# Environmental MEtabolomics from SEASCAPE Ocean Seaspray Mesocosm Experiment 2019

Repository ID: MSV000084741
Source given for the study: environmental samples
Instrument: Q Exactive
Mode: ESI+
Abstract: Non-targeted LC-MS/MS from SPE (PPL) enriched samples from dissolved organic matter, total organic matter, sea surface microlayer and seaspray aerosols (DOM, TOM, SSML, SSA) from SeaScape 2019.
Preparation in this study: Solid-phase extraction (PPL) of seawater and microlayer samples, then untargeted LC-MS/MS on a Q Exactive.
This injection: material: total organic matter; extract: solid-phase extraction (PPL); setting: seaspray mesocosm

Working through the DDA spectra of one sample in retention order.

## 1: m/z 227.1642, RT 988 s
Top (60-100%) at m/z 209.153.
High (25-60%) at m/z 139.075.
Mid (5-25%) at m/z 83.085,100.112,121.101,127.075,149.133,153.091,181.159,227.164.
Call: Ion C13H23O3+, likely [M+H]+ of C13H22O3; structure open.
Peak assignments: 227.164 precursor; 209.153 C13H21O2+ (H2O lost); 181.159 C12H21O+ (CH2O2 lost); 153.091 C9H13O2+ (C4H10O lost); 149.133 C11H17+ (C2H6O3 lost); 139.075 C8H11O2+ (C5H12O lost); 127.075 C7H11O2+; 121.101 C9H13+; 83.085 C6H11+

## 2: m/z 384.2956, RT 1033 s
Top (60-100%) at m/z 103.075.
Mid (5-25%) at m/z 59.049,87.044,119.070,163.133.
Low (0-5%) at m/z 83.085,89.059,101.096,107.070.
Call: Ion C18H42NO7+, likely [M+NH4]+ of C18H38O7; structure open. Class: Organooxygen compounds.
Ranked candidates for C18H38O7 [M+NH4]+: 21% CCCCOCCOCCOCOCOCCOCCOCCCC (in silico); 79% something else
Peak assignments: 163.133 C8H19O3+; 119.070 C5H11O3+; 103.075 C5H11O2+; 101.096 C6H13O+; 87.044 C4H7O2+; 59.049 C3H7O+

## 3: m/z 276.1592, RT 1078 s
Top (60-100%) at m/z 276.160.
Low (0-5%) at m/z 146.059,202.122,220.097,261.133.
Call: Ion formula C16H22NO3+; adduct and structure open.
Peak assignments: 276.160 precursor; 220.097 C12H14NO3+ (C4H8 lost); 202.122 C13H16NO+ (C3H6O2 lost); 146.059 C9H8NO+

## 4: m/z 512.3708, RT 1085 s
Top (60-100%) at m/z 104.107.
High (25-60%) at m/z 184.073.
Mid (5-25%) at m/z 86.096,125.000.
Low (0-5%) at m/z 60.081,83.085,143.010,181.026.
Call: Ion formula C25H55NO7P+; adduct and structure open. Class: Glycerophospholipids.
Peak assignments: 184.073 C5H15NO4P+; 125.000 C2H6O4P+; 104.107 C5H14NO+; 86.096 C5H12N+

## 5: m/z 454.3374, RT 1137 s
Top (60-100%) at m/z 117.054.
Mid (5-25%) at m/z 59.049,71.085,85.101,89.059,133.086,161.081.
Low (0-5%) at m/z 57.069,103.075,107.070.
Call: Ion C22H48NO8+, likely [M+NH4]+ of C22H44O8; structure open. Class: Carboxylic acids and derivatives.
Ranked candidates for C22H44O8 [M+NH4]+: 22% CCCCCCCCCOCCOCCOCCOCCOCCOCC(=O)OC (in silico); 78% something else
Peak assignments: 161.081 C7H13O4+; 133.086 C6H13O3+; 117.054 C5H9O3+; 89.059 C4H9O2+; 85.101 C6H13+; 71.085 C5H11+; 59.049 C3H7O+

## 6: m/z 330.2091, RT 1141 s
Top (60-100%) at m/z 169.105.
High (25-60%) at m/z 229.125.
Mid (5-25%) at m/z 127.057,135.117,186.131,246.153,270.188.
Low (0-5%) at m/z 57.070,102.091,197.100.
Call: Ion C17H32NO3S+, likely [M+H]+ of C17H31NO3S; structure open. Class: Carboxylic acids and derivatives.
Peak assignments: 270.188 C15H28NOS+ (C2H4O2 lost); 246.153 C12H24NO2S+ (C5H8O lost); 229.125 C12H21O2S+; 197.100 C11H17OS+; 186.131 C10H20NS+; 169.105 C10H17S+; 135.117 C10H15+; 127.057 C7H11S+; 102.091 C5H12NO+

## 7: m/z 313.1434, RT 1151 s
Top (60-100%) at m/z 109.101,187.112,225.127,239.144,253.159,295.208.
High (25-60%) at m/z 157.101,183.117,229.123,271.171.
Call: Ion formula C19H21O4+; adduct and structure open.
Peak assignments: 239.144 C17H19O+ (C2H2O3 lost); 229.123 C15H17O2+ (C4H4O2 lost); 225.127 C16H17O+ (C3H4O3 lost); 187.112 C13H15O+; 183.117 C14H15+; 157.101 C12H13+; 109.101 C8H13+

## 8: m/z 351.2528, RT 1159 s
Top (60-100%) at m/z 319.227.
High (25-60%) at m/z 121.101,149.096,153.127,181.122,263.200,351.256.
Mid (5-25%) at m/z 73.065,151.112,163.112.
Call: Ion formula C21H35O4+; adduct and structure open.
Peak assignments: 351.256 precursor; 319.227 C20H31O3+ (CH4O lost); 263.200 C17H27O2+ (C4H8O2 lost); 181.122 C11H17O2+; 163.112 C11H15O+; 153.127 C10H17O+; 151.112 C10H15O+; 149.096 C10H13O+; 121.101 C9H13+; 73.065 C4H9O+

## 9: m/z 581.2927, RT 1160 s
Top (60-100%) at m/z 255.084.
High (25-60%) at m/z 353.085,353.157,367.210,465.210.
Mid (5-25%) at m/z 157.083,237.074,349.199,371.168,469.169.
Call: Ion C28H46NaO11+, likely [M+Na]+ of C28H46O11; structure open.
Peak assignments: 469.169 C20H30NaO11+; 465.210 C22H34NaO9+; 371.168 C16H28NaO8+; 367.210 C18H32NaO6+; 353.157 C16H26NaO7+; 353.085 C14H18NaO9+; 349.199 C18H30NaO5+; 255.084 C10H16NaO6+; 237.074 C10H14NaO5+; 157.083 C6H14NaO3+

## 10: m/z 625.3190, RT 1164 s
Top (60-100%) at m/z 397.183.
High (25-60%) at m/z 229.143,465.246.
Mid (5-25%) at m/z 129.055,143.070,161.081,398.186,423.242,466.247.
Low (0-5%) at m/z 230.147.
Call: Ion C30H50NaO12+, likely [M+Na]+ of C30H50O12; structure open.
Peak assignments: 465.246 C23H38NaO8+; 397.183 C18H30NaO8+; 229.143 C12H21O4+; 161.081 C7H13O4+; 143.070 C7H11O3+; 129.055 C6H9O3+

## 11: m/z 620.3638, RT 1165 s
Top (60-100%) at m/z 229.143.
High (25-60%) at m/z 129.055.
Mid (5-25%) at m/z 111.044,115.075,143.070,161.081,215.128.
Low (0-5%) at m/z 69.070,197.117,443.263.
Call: Ion C30H54NO12+, likely [M+NH4]+ of C30H50O12; structure open.
Peak assignments: 443.263 C23H39O8+; 229.143 C12H21O4+; 215.128 C11H19O4+; 197.117 C11H17O3+; 161.081 C7H13O4+; 143.070 C7H11O3+; 129.055 C6H9O3+; 115.075 C6H11O2+; 111.044 C6H7O2+; 69.070 C5H9+

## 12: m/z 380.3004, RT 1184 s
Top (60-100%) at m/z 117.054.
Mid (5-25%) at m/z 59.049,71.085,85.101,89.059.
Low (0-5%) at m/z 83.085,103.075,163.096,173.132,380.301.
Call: Ion C19H42NO6+, likely [M+NH4]+ of C19H38O6; structure open.
Ranked candidates for C19H38O6 [M+NH4]+: 51% methyl 2-[2-[2-(2-decoxyethoxy)ethoxy]ethoxy]acetate, CCCCCCCCCCOCCOCCOCCOCC(=O)OC; 49% something else
Peak assignments: 380.301 precursor; 173.132 C13H17+; 117.054 C5H9O3+; 89.059 C4H9O2+; 85.101 C6H13+; 71.085 C5H11+; 59.049 C3H7O+

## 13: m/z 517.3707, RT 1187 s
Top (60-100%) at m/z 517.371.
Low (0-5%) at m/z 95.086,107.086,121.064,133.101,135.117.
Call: Ion C26H54NaO8+, likely [M+Na]+ of C26H54O8; structure open. Class: Organooxygen compounds. This ion alone may not settle the call.
Peak assignments: 517.371 precursor; 135.117 C10H15+; 133.101 C10H13+; 121.064 C8H9O+; 107.086 C8H11+; 95.086 C7H11+

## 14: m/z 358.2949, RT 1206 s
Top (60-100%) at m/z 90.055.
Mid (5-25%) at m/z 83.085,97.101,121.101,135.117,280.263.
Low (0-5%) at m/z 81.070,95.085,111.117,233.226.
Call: Ion formula C20H40NO4+; adduct and structure open. Class: Carboxylic acids and derivatives.
Peak assignments: 280.263 C18H34NO+ (C2H6O3 lost); 135.117 C10H15+; 121.101 C9H13+; 111.117 C8H15+; 97.101 C7H13+; 95.085 C7H11+; 90.055 C3H8NO2+; 83.085 C6H11+

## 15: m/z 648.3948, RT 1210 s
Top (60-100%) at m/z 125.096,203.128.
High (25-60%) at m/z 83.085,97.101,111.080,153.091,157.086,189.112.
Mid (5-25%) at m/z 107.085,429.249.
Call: Ion C32H58NO12+, likely [M+NH4]+ of C32H54O12; structure open.
Peak assignments: 429.249 C22H37O8+; 203.128 C10H19O4+; 189.112 C9H17O4+; 157.086 C8H13O3+; 153.091 C9H13O2+; 125.096 C8H13O+; 111.080 C7H11O+; 107.085 C8H11+; 97.101 C7H13+; 83.085 C6H11+

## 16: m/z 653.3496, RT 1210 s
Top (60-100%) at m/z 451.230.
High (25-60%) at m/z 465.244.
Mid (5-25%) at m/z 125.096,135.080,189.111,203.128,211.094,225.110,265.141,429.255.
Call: Ion C32H54NaO12+, likely [M+Na]+ of C32H54O12; structure open.
Peak assignments: 465.244 C23H38NaO8+; 451.230 C22H36NaO8+; 265.141 C13H22NaO4+; 225.110 C10H18NaO4+; 211.094 C9H16NaO4+; 203.128 C10H19O4+; 189.111 C9H17O4+; 135.080 C9H11O+; 125.096 C8H13O+

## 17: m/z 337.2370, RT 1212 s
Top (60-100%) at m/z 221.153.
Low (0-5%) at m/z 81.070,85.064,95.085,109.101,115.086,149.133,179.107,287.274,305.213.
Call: Ion C20H33O4+, likely [M+H]+ of C20H32O4; structure open.
Peak assignments: 221.153 C14H21O2+

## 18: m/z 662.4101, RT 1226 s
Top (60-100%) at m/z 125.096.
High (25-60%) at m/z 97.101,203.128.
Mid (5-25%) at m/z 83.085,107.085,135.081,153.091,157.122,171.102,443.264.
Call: Ion C33H60NO12+, likely [M+NH4]+ of C33H56O12; structure open.
Ranked candidates for C33H56O12 [M+NH4]+: 17% COC(=O)CCCCCCCC(=O)OCC(COC(=O)CCCCCCCC(=O)OC)OC(=O)CCCCCCCC(=O)OC (in silico); 83% something else
Peak assignments: 443.264 C23H39O8+; 203.128 C10H19O4+; 171.102 C9H15O3+; 157.122 C9H17O2+; 153.091 C9H13O2+; 135.081 C9H11O+; 125.096 C8H13O+; 107.085 C8H11+; 97.101 C7H13+; 83.085 C6H11+

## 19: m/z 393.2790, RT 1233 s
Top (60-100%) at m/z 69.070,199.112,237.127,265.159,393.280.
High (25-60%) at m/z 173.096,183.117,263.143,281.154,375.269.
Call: Ion formula C27H37O2+; adduct and structure open.
Peak assignments: 393.280 precursor; 375.269 C27H35O+ (H2O lost); 281.154 C19H21O2+; 265.159 C19H21O+; 263.143 C19H19O+; 237.127 C17H17O+; 199.112 C14H15O+; 183.117 C14H15+; 173.096 C12H13O+; 69.070 C5H9+

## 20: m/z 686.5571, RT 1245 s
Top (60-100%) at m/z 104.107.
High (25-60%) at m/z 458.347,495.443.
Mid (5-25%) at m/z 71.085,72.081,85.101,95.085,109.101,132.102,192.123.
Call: Ion C39H76NO8+, likely [M+H]+ of C39H75NO8; structure open. Class: Glycerolipids.
Peak assignments: 458.347 C25H48NO6+; 192.123 C8H18NO4+; 132.102 C6H14NO2+; 109.101 C8H13+; 104.107 C5H14NO+; 95.085 C7H11+; 85.101 C6H13+; 72.081 C4H10N+; 71.085 C5H11+

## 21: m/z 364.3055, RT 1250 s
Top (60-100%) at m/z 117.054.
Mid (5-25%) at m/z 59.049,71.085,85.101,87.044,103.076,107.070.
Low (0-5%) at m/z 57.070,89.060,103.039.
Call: Ion C19H42NO5+, likely [M+NH4]+ of C19H38O5; structure open.
Ranked candidates for C19H38O5 [M+NH4]+: 48% methyl 2-[2-(2-dodecoxyethoxy)ethoxy]acetate, CCCCCCCCCCCCOCCOCCOCC(=O)OC; 7% 3-[2-(2-dodecoxyethoxy)ethoxy]propanoic acid, CCCCCCCCCCCCOCCOCCOCCC(=O)O; 45% something else
Peak assignments: 117.054 C5H9O3+; 107.070 C4H11O3+; 103.076 C5H11O2+; 103.039 C4H7O3+; 87.044 C4H7O2+; 85.101 C6H13+; 71.085 C5H11+; 59.049 C3H7O+

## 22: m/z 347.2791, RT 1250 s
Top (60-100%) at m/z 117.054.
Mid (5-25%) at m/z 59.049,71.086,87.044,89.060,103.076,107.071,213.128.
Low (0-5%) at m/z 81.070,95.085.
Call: Ion C19H39O5+, likely [M+H]+ of C19H38O5; structure open.
Ranked candidates for C19H38O5 [M+H]+: 39% methyl 2-[2-(2-dodecoxyethoxy)ethoxy]acetate, CCCCCCCCCCCCOCCOCCOCC(=O)OC; 4% dodecyl 2-[2-(2-methoxyethoxy)ethoxy]acetate, CCCCCCCCCCCCOC(=O)COCCOCCOC; 57% something else
Peak assignments: 117.054 C5H9O3+; 107.071 C4H11O3+; 103.076 C5H11O2+; 95.085 C7H11+; 87.044 C4H7O2+; 81.070 C6H9+; 71.086 C5H11+; 59.049 C3H7O+

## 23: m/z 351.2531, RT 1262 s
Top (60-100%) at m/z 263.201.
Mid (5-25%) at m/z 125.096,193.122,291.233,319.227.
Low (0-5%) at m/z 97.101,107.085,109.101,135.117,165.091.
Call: Ion C21H35O4+, likely [M+H]+ of C21H34O4; structure open.
Peak assignments: 319.227 C20H31O3+ (CH4O lost); 263.201 C17H27O2+ (C4H8O2 lost); 193.122 C12H17O2+; 165.091 C10H13O2+; 125.096 C8H13O+; 107.085 C8H11+

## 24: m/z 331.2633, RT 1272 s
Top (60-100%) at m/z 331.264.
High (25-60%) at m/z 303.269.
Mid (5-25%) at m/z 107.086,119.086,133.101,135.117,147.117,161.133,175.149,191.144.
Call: Ion formula C22H35O2+; adduct and structure open.
Peak assignments: 331.264 precursor; 303.269 C21H35O+ (CO lost); 191.144 C13H19O+; 175.149 C13H19+; 161.133 C12H17+; 147.117 C11H15+; 135.117 C10H15+; 133.101 C10H13+; 119.086 C9H11+; 107.086 C8H11+

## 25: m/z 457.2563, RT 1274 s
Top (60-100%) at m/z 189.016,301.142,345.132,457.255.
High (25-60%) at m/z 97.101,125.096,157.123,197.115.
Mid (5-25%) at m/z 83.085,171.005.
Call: Ion C25H38NaO6+, likely [M+Na]+ of C25H38O6; structure open. Class: Benzene and substituted derivatives.
Peak assignments: 457.255 precursor; 345.132 C17H22NaO6+; 301.142 C16H22NaO4+; 197.115 C9H18NaO3+; 189.016 C8H6NaO4+; 157.123 C9H17O2+; 125.096 C8H13O+; 97.101 C7H13+; 83.085 C6H11+

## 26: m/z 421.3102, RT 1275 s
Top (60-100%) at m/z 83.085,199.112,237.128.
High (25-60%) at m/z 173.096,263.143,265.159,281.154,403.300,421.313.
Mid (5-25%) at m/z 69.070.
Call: Ion formula C29H41O2+; adduct and structure open.
Peak assignments: 421.313 precursor; 403.300 C29H39O+ (H2O lost); 281.154 C19H21O2+; 265.159 C19H21O+; 263.143 C19H19O+; 237.128 C17H17O+; 199.112 C14H15O+; 173.096 C12H13O+; 83.085 C6H11+; 69.070 C5H9+

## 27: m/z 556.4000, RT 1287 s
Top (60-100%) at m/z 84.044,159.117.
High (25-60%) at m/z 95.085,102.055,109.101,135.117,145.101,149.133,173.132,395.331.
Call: Ion formula C34H54NO5+; adduct and structure open.
Peak assignments: 395.331 C28H43O+; 173.132 C13H17+; 159.117 C12H15+; 149.133 C11H17+; 145.101 C11H13+; 135.117 C10H15+; 109.101 C8H13+; 102.055 C4H8NO2+; 95.085 C7H11+; 84.044 C4H6NO+

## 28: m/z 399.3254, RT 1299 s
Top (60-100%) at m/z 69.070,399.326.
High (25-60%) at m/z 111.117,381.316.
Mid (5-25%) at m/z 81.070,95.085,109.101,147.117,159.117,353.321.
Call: Ion formula C27H43O2+; adduct and structure open. Class: Steroids and steroid derivatives.
Ranked candidates for C27H46O4 [M+H-2H2O]+: 6% CC(CCCC(C)(C)O)C1CCC2C3CC(=O)C4(O)CC(O)CCC4(C)C3CCC12C; 5% CC(CCCC(C)(C)O)C1CCC2C3CC(=O)C4C(O)C(O)CCC4(C)C3CCC12C; 89% something else
Peak assignments: 399.326 precursor; 381.316 C27H41O+ (H2O lost); 353.321 C26H41+ (CH2O2 lost); 159.117 C12H15+; 147.117 C11H15+; 111.117 C8H15+; 109.101 C8H13+; 95.085 C7H11+; 81.070 C6H9+; 69.070 C5H9+

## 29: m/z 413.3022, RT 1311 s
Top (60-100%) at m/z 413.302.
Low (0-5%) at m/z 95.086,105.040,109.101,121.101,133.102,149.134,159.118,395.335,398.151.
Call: Ion formula C25H42NaO3+; adduct and structure open. This ion alone may not settle the call.
Peak assignments: 413.302 precursor; 159.118 C12H15+; 133.102 C10H13+; 121.101 C9H13+; 109.101 C8H13+; 95.086 C7H11+

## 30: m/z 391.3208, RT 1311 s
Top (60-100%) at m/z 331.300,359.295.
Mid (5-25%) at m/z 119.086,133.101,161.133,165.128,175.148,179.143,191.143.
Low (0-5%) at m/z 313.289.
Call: Ion formula C25H43O3+; adduct and structure open.
Peak assignments: 359.295 C24H39O2+ (CH4O lost); 331.300 C23H39O+ (C2H4O2 lost); 313.289 C23H37+ (C2H6O3 lost); 191.143 C13H19O+; 179.143 C12H19O+; 175.148 C13H19+; 165.128 C11H17O+; 161.133 C12H17+; 133.101 C10H13+; 119.086 C9H11+
